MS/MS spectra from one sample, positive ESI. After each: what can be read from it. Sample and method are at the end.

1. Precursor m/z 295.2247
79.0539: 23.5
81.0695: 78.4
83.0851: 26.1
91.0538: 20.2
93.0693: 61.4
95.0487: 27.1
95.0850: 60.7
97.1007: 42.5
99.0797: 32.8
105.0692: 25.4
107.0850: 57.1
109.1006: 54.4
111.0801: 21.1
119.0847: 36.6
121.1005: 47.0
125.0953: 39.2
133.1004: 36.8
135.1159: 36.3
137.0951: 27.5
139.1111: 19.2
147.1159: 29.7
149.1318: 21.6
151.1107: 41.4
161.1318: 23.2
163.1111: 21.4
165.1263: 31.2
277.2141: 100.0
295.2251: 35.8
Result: Tentative composition C18H31O3+. Confidence 0.80. It comes off at 1.6 min. CE 27.
Annotated peaks: 79.0539 = C6H7+; 81.0695 = C6H9+; 83.0851 = C6H11+; 91.0538 = C7H7+; 93.0693 = C7H9+; 95.0487 = C6H7O+; 95.0850 = C7H11+; 97.1007 = C7H13+ loss of C11H18O3; 99.0797 = C6H11O+ loss of C12H20O2; 105.0692 = C8H9+ loss of C10H22O3; 107.0850 = C8H11+ loss of C10H20O3; 109.1006 = C8H13+ loss of C10H18O3; 111.0801 = C7H11O+ loss of C11H20O2; 119.0847 = C9H11+ loss of C9H20O3; 121.1005 = C9H13+ loss of C9H18O3; 125.0953 = C8H13O+ loss of C10H18O2; 133.1004 = C10H13+ loss of C8H18O3; 135.1159 = C10H15+ loss of C8H16O3; 137.0951 = C9H13O+ loss of C9H18O2; 139.1111 = C9H15O+ loss of C9H16O2; 147.1159 = C11H15+ loss of C7H16O3; 149.1318 = C11H17+ loss of C7H14O3; 151.1107 = C10H15O+ loss of C8H16O2; 161.1318 = C12H17+ loss of C6H14O3; 163.1111 = C11H15O+ loss of C7H16O2; 165.1263 = C11H17O+ loss of C7H14O2; 277.2141 = C18H29O2+ loss of H2O; 295.2251 = C18H31O3+ (precursor)

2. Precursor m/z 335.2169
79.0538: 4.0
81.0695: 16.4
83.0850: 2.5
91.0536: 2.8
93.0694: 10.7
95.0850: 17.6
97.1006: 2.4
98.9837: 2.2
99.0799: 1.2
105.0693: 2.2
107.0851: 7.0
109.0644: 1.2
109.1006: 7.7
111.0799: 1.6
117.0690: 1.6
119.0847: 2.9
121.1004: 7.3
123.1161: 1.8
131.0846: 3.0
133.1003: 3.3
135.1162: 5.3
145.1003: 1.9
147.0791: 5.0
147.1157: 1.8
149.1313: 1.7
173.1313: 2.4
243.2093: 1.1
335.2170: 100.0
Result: Ion C18H32NaO4+, likely [M+Na]+ of C18H32O4; structure open. Confidence 0.90. It comes off at 1.6 min. CE 27.
Annotated peaks: 79.0538 = C6H7+; 81.0695 = C6H9+; 83.0850 = C6H11+; 91.0536 = C7H7+; 93.0694 = C7H9+; 95.0850 = C7H11+; 97.1006 = C7H13+; 99.0799 = C6H11O+; 105.0693 = C8H9+; 107.0851 = C8H11+; 109.0644 = C7H9O+; 109.1006 = C8H13+; 111.0799 = C7H11O+; 117.0690 = C9H9+; 119.0847 = C9H11+; 121.1004 = C9H13+; 123.1161 = C9H15+; 131.0846 = C10H11+; 133.1003 = C10H13+; 135.1162 = C10H15+; 145.1003 = C11H13+ loss of C7H19NaO4; 147.0791 = C10H11O+ loss of C8H21NaO3; 147.1157 = C11H15+ loss of C7H17NaO4; 149.1313 = C11H17+ loss of C7H15NaO4; 173.1313 = C13H17+ loss of C5H15NaO4; 243.2093 = C18H27+ loss of H5NaO4; 335.2170 = C18H32NaO4+ (precursor)

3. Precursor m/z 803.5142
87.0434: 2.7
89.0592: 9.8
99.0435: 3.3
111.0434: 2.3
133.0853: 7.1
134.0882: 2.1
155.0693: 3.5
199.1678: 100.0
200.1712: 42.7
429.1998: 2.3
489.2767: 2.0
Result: No confident match or formula. It comes off at 1.4 min. CE 27.

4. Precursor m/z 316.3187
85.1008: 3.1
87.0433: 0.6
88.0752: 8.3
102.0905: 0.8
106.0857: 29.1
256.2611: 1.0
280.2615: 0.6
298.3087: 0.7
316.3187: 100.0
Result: Ion formula C19H42NO2+; adduct and structure open. Confidence 1.00. It comes off at 1.6 min. CE 27.
Annotated peaks: 85.1008 = C6H13+; 316.3187 = C19H42NO2+ (precursor)

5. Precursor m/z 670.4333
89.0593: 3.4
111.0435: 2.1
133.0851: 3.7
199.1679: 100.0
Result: Ion C32H64NO13+, likely [M+NH4]+ of C32H60O13; structure open. Class: Furofurans. Confidence 0.98. It comes off at 1.5 min. CE 27.
Structure candidates for C32H60O13 [M+NH4]+, most likely first: CCCCCCCCCC(=O)OCCOCCOCCOCCOCCOCCOCCOCCOC(=O)CCCCC(=O)O, p=8%; CCCCCCCCCC(=O)OCCOCCOCCOCCOCCOCCOCCOCCOC1COC2C(O)COC12 (in silico), p=5%; other, p=87%
Annotated peaks: 199.1679 = C12H23O2+

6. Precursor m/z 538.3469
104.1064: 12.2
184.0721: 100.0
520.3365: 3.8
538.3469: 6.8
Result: Ion C26H53NO8P+, likely [M+H]+ of C26H52NO8P; structure open. Class: Glycerophospholipids. Confidence 0.98. It comes off at 1.6 min. CE 27.
Annotated peaks: 104.1064 = C5H14NO+; 184.0721 = C5H15NO4P+; 538.3469 = C26H53NO8P+ (precursor)

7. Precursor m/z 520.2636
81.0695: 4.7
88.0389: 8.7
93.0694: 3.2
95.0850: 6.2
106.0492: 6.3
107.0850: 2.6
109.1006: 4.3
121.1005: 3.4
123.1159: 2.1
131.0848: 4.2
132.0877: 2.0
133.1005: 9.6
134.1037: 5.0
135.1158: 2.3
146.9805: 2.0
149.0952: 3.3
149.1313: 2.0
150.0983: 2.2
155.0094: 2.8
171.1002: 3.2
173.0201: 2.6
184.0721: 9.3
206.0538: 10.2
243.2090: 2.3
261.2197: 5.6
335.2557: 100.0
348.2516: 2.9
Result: Ion formula C24H43NO9P+; adduct and structure open. Class: Glycerophospholipids. Confidence 0.99. It comes off at 1.6 min. CE 27.
Annotated peaks: 81.0695 = C6H9+; 88.0389 = C3H6NO2+; 95.0850 = C7H11+; 106.0492 = C3H8NO3+; 109.1006 = C8H13+; 131.0848 = C10H11+; 133.1005 = C10H13+; 184.0721 = C5H15NO4P+; 261.2197 = C18H29O+; 335.2557 = C21H35O3+ loss of C3H8NO6P

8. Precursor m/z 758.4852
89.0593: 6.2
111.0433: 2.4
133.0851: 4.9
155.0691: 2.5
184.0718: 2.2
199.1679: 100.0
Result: Ion C36H72NO15+, likely [M+NH4]+ of C36H68O15; structure open. Confidence 0.96. It comes off at 1.5 min. CE 27.
Structure candidates for C36H68O15 [M+NH4]+, most likely first: CCCCCCCCCC(=O)OCCOCCOCCOCCOCCOCCOCCOCCOCCOCCOC(=O)CCCCC(=O)O, p=43%; other, p=57%
Annotated peaks: 89.0593 = C4H9O2+; 133.0851 = C6H13O3+; 199.1679 = C12H23O2+

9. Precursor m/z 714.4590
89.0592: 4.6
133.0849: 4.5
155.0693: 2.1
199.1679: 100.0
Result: Ion C34H68NO14+, likely [M+NH4]+ of C34H64O14; structure open. Confidence 0.94. It comes off at 1.5 min. CE 27.
Annotated peaks: 89.0592 = C4H9O2+; 133.0849 = C6H13O3+; 199.1679 = C12H23O2+

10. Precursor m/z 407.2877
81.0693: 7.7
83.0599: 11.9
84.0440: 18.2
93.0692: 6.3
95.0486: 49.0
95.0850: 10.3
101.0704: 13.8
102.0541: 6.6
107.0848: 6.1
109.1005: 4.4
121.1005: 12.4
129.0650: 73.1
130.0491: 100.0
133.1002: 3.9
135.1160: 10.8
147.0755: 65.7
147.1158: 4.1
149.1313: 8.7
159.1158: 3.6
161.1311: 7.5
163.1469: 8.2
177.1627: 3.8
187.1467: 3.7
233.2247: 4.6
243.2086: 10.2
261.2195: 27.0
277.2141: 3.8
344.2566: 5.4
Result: C23H38N2O4, [M+H]+: FA 18:3 amide of glutamine or an isomer (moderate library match). Compound class: N-acyl amide. It comes off at 1.5 min. CE 27.
Annotated peaks: 81.0693 = C6H9+; 83.0599 = C4H7N2+; 84.0440 = C4H6NO+; 93.0692 = C7H9+; 95.0850 = C7H11+; 101.0704 = C4H9N2O+; 102.0541 = C4H8NO2+; 107.0848 = C8H11+; 109.1005 = C8H13+; 121.1005 = C9H13+; 129.0650 = C5H9N2O2+; 130.0491 = C5H8NO3+; 133.1002 = C10H13+; 135.1160 = C10H15+; 147.0755 = C5H11N2O3+; 147.1158 = C11H15+; 149.1313 = C11H17+; 159.1158 = C12H15+; 163.1469 = C12H19+; 177.1627 = C13H21+; 187.1467 = C14H19+; 233.2247 = C17H29+ loss of C6H10N2O4; 243.2086 = C18H27+ loss of C5H12N2O4; 261.2195 = C18H29O+ loss of C5H10N2O3

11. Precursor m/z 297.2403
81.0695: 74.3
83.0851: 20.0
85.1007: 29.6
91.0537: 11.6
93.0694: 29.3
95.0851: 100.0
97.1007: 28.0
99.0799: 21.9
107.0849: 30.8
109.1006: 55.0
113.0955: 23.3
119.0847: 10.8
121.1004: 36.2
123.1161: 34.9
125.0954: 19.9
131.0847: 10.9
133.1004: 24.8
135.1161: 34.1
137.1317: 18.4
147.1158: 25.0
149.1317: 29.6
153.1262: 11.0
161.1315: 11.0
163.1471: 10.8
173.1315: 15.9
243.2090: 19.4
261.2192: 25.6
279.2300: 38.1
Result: Ion formula C18H33O3+; adduct and structure open. Confidence 1.00. It comes off at 1.5 min. CE 27.
Annotated peaks: 81.0695 = C6H9+; 83.0851 = C6H11+; 85.1007 = C6H13+; 91.0537 = C7H7+; 93.0694 = C7H9+; 95.0851 = C7H11+; 97.1007 = C7H13+; 99.0799 = C6H11O+ loss of C12H22O2; 107.0849 = C8H11+ loss of C10H22O3; 109.1006 = C8H13+ loss of C10H20O3; 113.0955 = C7H13O+ loss of C11H20O2; 119.0847 = C9H11+ loss of C9H22O3; 121.1004 = C9H13+ loss of C9H20O3; 123.1161 = C9H15+ loss of C9H18O3; 125.0954 = C8H13O+ loss of C10H20O2; 131.0847 = C10H11+ loss of C8H22O3; 133.1004 = C10H13+ loss of C8H20O3; 135.1161 = C10H15+ loss of C8H18O3; 137.1317 = C10H17+ loss of C8H16O3; 147.1158 = C11H15+ loss of C7H18O3; 149.1317 = C11H17+ loss of C7H16O3; 153.1262 = C10H17O+ loss of C8H16O2; 161.1315 = C12H17+ loss of C6H16O3; 163.1471 = C12H19+ loss of C6H14O3; 243.2090 = C18H27+ loss of 3 H2O; 261.2192 = C18H29O+ loss of 2 H2O; 279.2300 = C18H31O2+ loss of H2O

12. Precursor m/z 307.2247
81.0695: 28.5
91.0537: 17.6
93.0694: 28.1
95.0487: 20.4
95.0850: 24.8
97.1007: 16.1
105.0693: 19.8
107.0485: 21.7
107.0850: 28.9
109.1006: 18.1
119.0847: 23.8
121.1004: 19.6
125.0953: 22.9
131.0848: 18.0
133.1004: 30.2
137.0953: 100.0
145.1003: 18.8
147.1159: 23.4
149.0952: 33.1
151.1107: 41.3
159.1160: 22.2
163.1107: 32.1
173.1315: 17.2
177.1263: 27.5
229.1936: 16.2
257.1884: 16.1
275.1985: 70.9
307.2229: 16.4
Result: Ion formula C19H31O3+; adduct and structure open. Confidence 0.96. It comes off at 1.5 min. CE 27.
Annotated peaks: 81.0695 = C6H9+; 91.0537 = C7H7+; 93.0694 = C7H9+; 95.0487 = C6H7O+; 95.0850 = C7H11+; 97.1007 = C7H13+; 105.0693 = C8H9+; 107.0485 = C7H7O+; 107.0850 = C8H11+; 109.1006 = C8H13+ loss of C11H18O3; 119.0847 = C9H11+ loss of C10H20O3; 121.1004 = C9H13+ loss of C10H18O3; 125.0953 = C8H13O+ loss of C11H18O2; 131.0848 = C10H11+ loss of C9H20O3; 133.1004 = C10H13+ loss of C9H18O3; 137.0953 = C9H13O+ loss of C10H18O2; 145.1003 = C11H13+ loss of C8H18O3; 147.1159 = C11H15+ loss of C8H16O3; 149.0952 = C10H13O+ loss of C9H18O2; 151.1107 = C10H15O+ loss of C9H16O2; 159.1160 = C12H15+ loss of C7H16O3; 163.1107 = C11H15O+ loss of C8H16O2; 173.1315 = C13H17+ loss of C6H14O3; 177.1263 = C12H17O+ loss of C7H14O2; 229.1936 = C17H25+ loss of C2H6O3; 257.1884 = C18H25O+ loss of CH6O2; 275.1985 = C18H27O2+ loss of CH4O; 307.2229 = C19H31O3+ (precursor)

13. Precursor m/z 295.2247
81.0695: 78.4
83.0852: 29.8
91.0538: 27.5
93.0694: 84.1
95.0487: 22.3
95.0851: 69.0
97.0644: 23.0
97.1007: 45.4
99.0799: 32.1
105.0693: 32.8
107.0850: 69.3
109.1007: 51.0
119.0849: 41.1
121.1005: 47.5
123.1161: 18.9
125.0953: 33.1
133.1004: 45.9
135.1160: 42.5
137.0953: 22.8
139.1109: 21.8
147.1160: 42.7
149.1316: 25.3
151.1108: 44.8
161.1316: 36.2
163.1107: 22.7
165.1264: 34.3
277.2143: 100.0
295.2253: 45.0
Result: Ion formula C18H31O3+; adduct and structure open. Class: Fatty Acyls. Confidence 1.00. It comes off at 1.4 min. CE 27.
Annotated peaks: 81.0695 = C6H9+; 83.0852 = C6H11+; 91.0538 = C7H7+; 93.0694 = C7H9+; 95.0487 = C6H7O+; 95.0851 = C7H11+; 97.0644 = C6H9O+ loss of C12H22O2; 97.1007 = C7H13+ loss of C11H18O3; 99.0799 = C6H11O+ loss of C12H20O2; 105.0693 = C8H9+ loss of C10H22O3; 107.0850 = C8H11+ loss of C10H20O3; 109.1007 = C8H13+ loss of C10H18O3; 119.0849 = C9H11+ loss of C9H20O3; 121.1005 = C9H13+ loss of C9H18O3; 123.1161 = C9H15+ loss of C9H16O3; 125.0953 = C8H13O+ loss of C10H18O2; 133.1004 = C10H13+ loss of C8H18O3; 135.1160 = C10H15+ loss of C8H16O3; 137.0953 = C9H13O+ loss of C9H18O2; 139.1109 = C9H15O+ loss of C9H16O2; 147.1160 = C11H15+ loss of C7H16O3; 149.1316 = C11H17+ loss of C7H14O3; 151.1108 = C10H15O+ loss of C8H16O2; 161.1316 = C12H17+ loss of C6H14O3; 163.1107 = C11H15O+ loss of C7H16O2; 165.1264 = C11H17O+ loss of C7H14O2; 277.2143 = C18H29O2+ loss of H2O; 295.2253 = C18H31O3+ (precursor)

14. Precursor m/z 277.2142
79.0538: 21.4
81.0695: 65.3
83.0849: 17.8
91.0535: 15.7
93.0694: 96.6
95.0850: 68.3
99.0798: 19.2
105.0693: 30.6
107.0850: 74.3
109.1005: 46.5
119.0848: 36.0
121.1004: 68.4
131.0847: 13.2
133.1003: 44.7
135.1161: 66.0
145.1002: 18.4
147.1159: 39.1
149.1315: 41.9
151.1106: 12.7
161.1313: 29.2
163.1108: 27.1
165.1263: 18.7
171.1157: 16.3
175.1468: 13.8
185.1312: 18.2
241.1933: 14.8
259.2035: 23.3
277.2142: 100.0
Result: Ion formula C18H29O2+; adduct and structure open. Confidence 1.00. It comes off at 1.5 min. CE 27.
Annotated peaks: 79.0538 = C6H7+ loss of C12H22O2; 81.0695 = C6H9+ loss of C12H20O2; 83.0849 = C6H11+ loss of C12H18O2; 91.0535 = C7H7+ loss of C11H22O2; 93.0694 = C7H9+ loss of C11H20O2; 95.0850 = C7H11+ loss of C11H18O2; 99.0798 = C6H11O+ loss of C12H18O; 105.0693 = C8H9+ loss of C10H20O2; 107.0850 = C8H11+ loss of C10H18O2; 109.1005 = C8H13+ loss of C10H16O2; 119.0848 = C9H11+ loss of C9H18O2; 121.1004 = C9H13+ loss of C9H16O2; 131.0847 = C10H11+ loss of C8H18O2; 133.1003 = C10H13+ loss of C8H16O2; 135.1161 = C10H15+ loss of C8H14O2; 145.1002 = C11H13+ loss of C7H16O2; 147.1159 = C11H15+ loss of C7H14O2; 149.1315 = C11H17+ loss of C7H12O2; 151.1106 = C10H15O+ loss of C8H14O; 161.1313 = C12H17+ loss of C6H12O2; 163.1108 = C11H15O+ loss of C7H14O; 165.1263 = C11H17O+ loss of C7H12O; 175.1468 = C13H19+ loss of C5H10O2; 241.1933 = C18H25+ loss of 2 H2O; 259.2035 = C18H27O+ loss of H2O; 277.2142 = C18H29O2+ (precursor)

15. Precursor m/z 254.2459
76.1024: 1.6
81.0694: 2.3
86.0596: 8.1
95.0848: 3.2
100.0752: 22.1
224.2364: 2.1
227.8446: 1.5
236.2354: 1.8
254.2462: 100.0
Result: Ion formula C16H32NO+; adduct and structure open. Confidence 1.00. It comes off at 1.4 min. CE 27.
Annotated peaks: 81.0694 = C6H9+ loss of C10H23NO; 86.0596 = C4H8NO+ loss of C12H24; 95.0848 = C7H11+ loss of C9H21NO; 100.0752 = C5H10NO+ loss of C11H22; 224.2364 = C15H30N+ loss of CH2O; 236.2354 = C16H30N+ loss of H2O; 254.2462 = C16H32NO+ (precursor)

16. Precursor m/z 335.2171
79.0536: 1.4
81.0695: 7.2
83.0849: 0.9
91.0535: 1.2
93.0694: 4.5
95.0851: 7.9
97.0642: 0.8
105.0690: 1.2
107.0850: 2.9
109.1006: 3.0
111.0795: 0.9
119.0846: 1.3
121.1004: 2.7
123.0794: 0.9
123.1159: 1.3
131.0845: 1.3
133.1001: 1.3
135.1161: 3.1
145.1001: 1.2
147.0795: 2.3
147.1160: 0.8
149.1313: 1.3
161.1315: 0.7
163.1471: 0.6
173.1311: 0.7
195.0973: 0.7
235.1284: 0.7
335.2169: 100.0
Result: Ion C18H32NaO4+, likely [M+Na]+ of C18H32O4; structure open. Confidence 0.91. It comes off at 1.5 min. CE 27.
Annotated peaks: 79.0536 = C6H7+; 81.0695 = C6H9+; 83.0849 = C6H11+; 91.0535 = C7H7+; 93.0694 = C7H9+; 95.0851 = C7H11+; 97.0642 = C6H9O+; 105.0690 = C8H9+; 107.0850 = C8H11+; 109.1006 = C8H13+; 111.0795 = C7H11O+; 119.0846 = C9H11+; 121.1004 = C9H13+; 123.0794 = C8H11O+; 123.1159 = C9H15+; 131.0845 = C10H11+; 133.1001 = C10H13+; 135.1161 = C10H15+; 145.1001 = C11H13+ loss of C7H19NaO4; 147.0795 = C10H11O+ loss of C8H21NaO3; 147.1160 = C11H15+ loss of C7H17NaO4; 149.1313 = C11H17+ loss of C7H15NaO4; 161.1315 = C12H17+ loss of C6H15NaO4; 163.1471 = C12H19+ loss of C6H13NaO4; 173.1311 = C13H17+ loss of C5H15NaO4; 195.0973 = C9H16NaO3+ loss of C9H16O; 235.1284 = C12H20NaO3+ loss of C6H12O; 335.2169 = C18H32NaO4+ (precursor)

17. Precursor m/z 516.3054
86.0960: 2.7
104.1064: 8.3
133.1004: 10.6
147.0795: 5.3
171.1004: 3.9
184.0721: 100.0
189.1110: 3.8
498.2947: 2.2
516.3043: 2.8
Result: lysophosphatidylcholine; LPC 18:4; C26H46NO7P; [M+H]+. It comes off at 1.5 min. CE 27.
Annotated peaks: 104.1064 = C5H14NO+; 133.1004 = C10H13+; 147.0795 = C10H11O+; 184.0721 = C5H15NO4P+; 516.3043 = C26H47NO7P+ (precursor)

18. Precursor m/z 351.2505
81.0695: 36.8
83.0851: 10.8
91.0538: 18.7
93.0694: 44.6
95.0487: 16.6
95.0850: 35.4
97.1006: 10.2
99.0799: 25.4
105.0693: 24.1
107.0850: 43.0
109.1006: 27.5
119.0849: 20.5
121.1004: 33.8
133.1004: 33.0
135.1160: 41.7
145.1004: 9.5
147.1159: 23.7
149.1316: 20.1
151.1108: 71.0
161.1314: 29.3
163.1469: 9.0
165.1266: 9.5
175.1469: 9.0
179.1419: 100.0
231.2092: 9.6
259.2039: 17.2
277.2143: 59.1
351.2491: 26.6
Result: Ion formula C21H35O4+; adduct and structure open. Confidence 1.00. It comes off at 1.6 min. CE 27.
Annotated peaks: 81.0695 = C6H9+; 83.0851 = C6H11+; 91.0538 = C7H7+; 93.0694 = C7H9+; 95.0487 = C6H7O+; 95.0850 = C7H11+; 97.1006 = C7H13+; 99.0799 = C6H11O+; 105.0693 = C8H9+; 107.0850 = C8H11+; 109.1006 = C8H13+; 119.0849 = C9H11+; 121.1004 = C9H13+; 133.1004 = C10H13+; 135.1160 = C10H15+; 145.1004 = C11H13+; 147.1159 = C11H15+; 149.1316 = C11H17+; 151.1108 = C10H15O+; 161.1314 = C12H17+ loss of C9H18O4; 163.1469 = C12H19+ loss of C9H16O4; 165.1266 = C11H17O+ loss of C10H18O3; 175.1469 = C13H19+ loss of C8H16O4; 179.1419 = C12H19O+ loss of C9H16O3; 231.2092 = C17H27+ loss of C4H8O4; 259.2039 = C18H27O+ loss of C3H8O3; 277.2143 = C18H29O2+ loss of C3H6O2; 351.2491 = C21H35O4+ (precursor)

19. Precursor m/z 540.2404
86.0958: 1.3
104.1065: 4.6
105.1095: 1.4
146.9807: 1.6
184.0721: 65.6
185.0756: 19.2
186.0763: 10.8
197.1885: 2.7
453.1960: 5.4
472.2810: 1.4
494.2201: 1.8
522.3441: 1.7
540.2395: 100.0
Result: No annotation. It comes off at 1.6 min. CE 27.

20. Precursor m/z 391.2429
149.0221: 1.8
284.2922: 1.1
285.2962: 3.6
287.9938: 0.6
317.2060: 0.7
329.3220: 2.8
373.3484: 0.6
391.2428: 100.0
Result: Unknown. It comes off at 1.6 min. CE 27.

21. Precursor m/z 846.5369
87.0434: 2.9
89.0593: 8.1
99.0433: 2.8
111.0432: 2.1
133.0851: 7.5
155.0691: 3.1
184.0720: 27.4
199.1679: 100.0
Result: No confident match or formula. It comes off at 1.4 min. CE 27.

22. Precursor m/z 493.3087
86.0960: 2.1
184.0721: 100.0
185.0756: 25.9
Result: Unknown. It comes off at 1.5 min. CE 27.

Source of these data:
Source: Helicoverpa armigera
Mass spectrometer: Thermo Fusion Tribrid Orbitrap
Sample: medium: artificial diet; material: whole larvae; time: late response (48 h); treatment: artificial diet with rCanPI-7 protease inhibitor; method: positive mode; sample source: Late
Title: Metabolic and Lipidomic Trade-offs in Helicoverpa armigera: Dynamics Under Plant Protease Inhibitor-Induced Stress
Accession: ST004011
